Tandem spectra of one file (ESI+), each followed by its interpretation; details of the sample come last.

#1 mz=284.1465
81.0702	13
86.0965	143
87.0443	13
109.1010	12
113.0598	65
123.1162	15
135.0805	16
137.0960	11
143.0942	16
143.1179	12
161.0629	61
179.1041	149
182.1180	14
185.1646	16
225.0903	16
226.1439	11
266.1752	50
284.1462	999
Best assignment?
Composition C12H23NNaO5+; not identified further. This ion alone may not settle the call. Estimated probability 0.91. Observed at 2.6 min.
Peaks: 81.0702 C6H9+ | 86.0965 C5H12N+ | 87.0443 C4H7O2+ | 109.1010 C8H13+ | 113.0598 C6H9O2+ | 123.1162 C9H15+ | 135.0805 C9H11O+ | 137.0960 C9H13O+ | 179.1041 C9H16NaO2+ | 182.1180 C10H16NO2+ | 226.1439 C12H20NO3+ (H3NaO2 lost) | 284.1462 C12H23NNaO5+ precursor

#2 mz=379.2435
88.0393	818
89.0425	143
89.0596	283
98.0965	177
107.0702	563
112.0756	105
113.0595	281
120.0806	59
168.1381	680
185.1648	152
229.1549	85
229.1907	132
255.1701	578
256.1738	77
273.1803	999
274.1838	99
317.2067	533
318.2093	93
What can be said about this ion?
Ion C17H35N2O7+, likely [M+H]+ of C17H34N2O7; structure open. Estimated probability 0.94. Observed at 2.8 min.
Peaks: 88.0393 C3H6NO2+ | 89.0596 C4H9O2+ | 98.0965 C6H12N+ | 107.0702 C4H11O3+ | 112.0756 C6H10NO+ | 113.0595 C6H9O2+ | 120.0806 C8H10N+ | 168.1381 C10H18NO+ | 185.1648 C10H21N2O+ | 229.1549 C11H21N2O3+ | 229.1907 C12H25N2O2+ | 273.1803 C13H25N2O4+ | 317.2067 C15H29N2O5+ (C2H6O2 lost)

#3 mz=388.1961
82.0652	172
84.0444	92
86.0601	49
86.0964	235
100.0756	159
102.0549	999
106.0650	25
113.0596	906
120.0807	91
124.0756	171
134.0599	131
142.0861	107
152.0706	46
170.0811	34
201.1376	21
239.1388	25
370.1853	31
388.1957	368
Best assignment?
Ion formula probably C18H30NO8+. This ion alone may not settle the call. Estimated probability 0.50. Observed at 2.5 min.
Peaks: 82.0652 C5H8N+ | 84.0444 C4H6NO+ | 86.0601 C4H8NO+ | 86.0964 C5H12N+ | 100.0756 C5H10NO+ | 102.0549 C4H8NO2+ | 113.0596 C6H9O2+ | 120.0807 C8H10N+ | 124.0756 C7H10NO+ | 134.0599 C8H8NO+ | 142.0861 C7H12NO2+ | 152.0706 C8H10NO2+ | 388.1957 C18H30NO8+ precursor

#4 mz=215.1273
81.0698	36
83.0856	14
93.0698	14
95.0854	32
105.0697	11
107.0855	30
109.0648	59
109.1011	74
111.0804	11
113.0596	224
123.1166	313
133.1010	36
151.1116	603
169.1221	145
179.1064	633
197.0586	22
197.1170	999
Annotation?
Ion C11H19O4+, likely [M+H]+ of C11H18O4; structure open. Estimated probability 0.94. Observed at 2.7 min.
Peaks: 109.0648 C7H9O+ | 109.1011 C8H13+ | 113.0596 C6H9O2+ | 123.1166 C9H15+ (C2H4O4 lost) | 151.1116 C10H15O+ (CH2O2 + H2O lost) | 169.1221 C10H17O2+ (CH2O2 lost) | 179.1064 C11H15O2+ (2 H2O lost) | 197.1170 C11H17O3+ (H2O lost)

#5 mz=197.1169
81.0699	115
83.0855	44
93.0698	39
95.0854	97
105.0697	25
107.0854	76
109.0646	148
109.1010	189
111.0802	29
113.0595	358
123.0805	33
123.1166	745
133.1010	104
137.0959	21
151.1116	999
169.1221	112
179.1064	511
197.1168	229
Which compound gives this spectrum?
Composition C11H17O3+; not identified further. Estimated probability 1.00. May be an in-source fragment of scan 4. Observed at 2.7 min.
Peaks: 81.0699 C6H9+ | 83.0855 C6H11+ | 95.0854 C7H11+ | 107.0854 C8H11+ (C3H6O3 lost) | 109.0646 C7H9O+ (C4H8O2 lost) | 109.1010 C8H13+ (C3H4O3 lost) | 113.0595 C6H9O2+ (C5H8O lost) | 123.1166 C9H15+ (C2H2O3 lost) | 133.1010 C10H13+ (CH2O2 + H2O lost) | 151.1116 C10H15O+ (CH2O2 lost) | 169.1221 C10H17O2+ (CO lost) | 179.1064 C11H15O2+ (H2O lost) | 197.1168 C11H17O3+ precursor

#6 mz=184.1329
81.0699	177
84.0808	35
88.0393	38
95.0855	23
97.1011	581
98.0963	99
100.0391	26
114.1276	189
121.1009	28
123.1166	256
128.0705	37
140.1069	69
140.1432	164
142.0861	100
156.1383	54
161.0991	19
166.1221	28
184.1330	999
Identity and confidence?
Composition C10H18NO2+; not identified further. Estimated probability 1.00. Observed at 2.8 min.
Peaks: 81.0699 C6H9+ | 84.0808 C5H10N+ | 88.0393 C3H6NO2+ (C7H12 lost) | 97.1011 C7H13+ (C3H5NO2 lost) | 98.0963 C6H12N+ (C4H6O2 lost) | 100.0391 C4H6NO2+ (C6H12 lost) | 114.1276 C7H16N+ (C3H2O2 lost) | 121.1009 C9H13+ (CH5NO2 lost) | 123.1166 C9H15+ (CH3NO2 lost) | 128.0705 C6H10NO2+ (C4H8 lost) | 140.1069 C8H14NO+ (C2H4O lost) | 140.1432 C9H18N+ (CO2 lost) | 142.0861 C7H12NO2+ (C3H6 lost) | 156.1383 C9H18NO+ (CO lost) | 166.1221 C10H16NO+ (H2O lost) | 184.1330 C10H18NO2+ precursor

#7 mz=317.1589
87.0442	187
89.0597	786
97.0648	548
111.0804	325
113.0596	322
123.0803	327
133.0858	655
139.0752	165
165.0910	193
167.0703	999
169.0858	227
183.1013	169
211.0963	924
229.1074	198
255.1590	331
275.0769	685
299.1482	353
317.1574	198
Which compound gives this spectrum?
Composition C15H25O7+; not identified further. Estimated probability 0.92. Observed at 2.6 min.
Peaks: 87.0442 C4H7O2+ | 89.0597 C4H9O2+ | 97.0648 C6H9O+ | 111.0804 C7H11O+ | 113.0596 C6H9O2+ | 123.0803 C8H11O+ | 133.0858 C6H13O3+ | 139.0752 C8H11O2+ | 165.0910 C10H13O2+ | 167.0703 C9H11O3+ | 169.0858 C9H13O3+ | 183.1013 C10H15O3+ | 211.0963 C11H15O4+ | 229.1074 C11H17O5+ (C4H8O2 lost) | 255.1590 C14H23O4+ (CH2O3 lost) | 299.1482 C15H23O6+ (H2O lost) | 317.1574 C15H25O7+ precursor

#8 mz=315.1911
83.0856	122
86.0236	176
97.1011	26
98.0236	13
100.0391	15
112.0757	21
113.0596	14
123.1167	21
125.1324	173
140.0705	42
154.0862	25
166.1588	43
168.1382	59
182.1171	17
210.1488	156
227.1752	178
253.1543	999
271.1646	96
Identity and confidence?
Ion C15H27N2O5+, likely [M+H]+ of C15H26N2O5; structure open. Estimated probability 0.98. Observed at 2.6 min.
Peaks: 83.0856 C6H11+ | 86.0236 C3H4NO2+ | 125.1324 C9H17+ | 140.0705 C7H10NO2+ | 166.1588 C11H20N+ | 168.1382 C10H18NO+ | 210.1488 C12H20NO2+ | 227.1752 C12H23N2O2+ (C3H4O3 lost) | 253.1543 C13H21N2O3+ (C2H6O2 lost) | 271.1646 C13H23N2O4+ (C2H4O lost)

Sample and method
Source: Homo sapiens
Acquired on: Q Exactive
Sample metadata: clinical group: no disease reported; material: tooth powder; extract: methanol-water (1:1); method: C18 reverse phase, ESI positive, Q Exactive
Title: phase2 1000 teeth
Keywords: Teeth, Stains
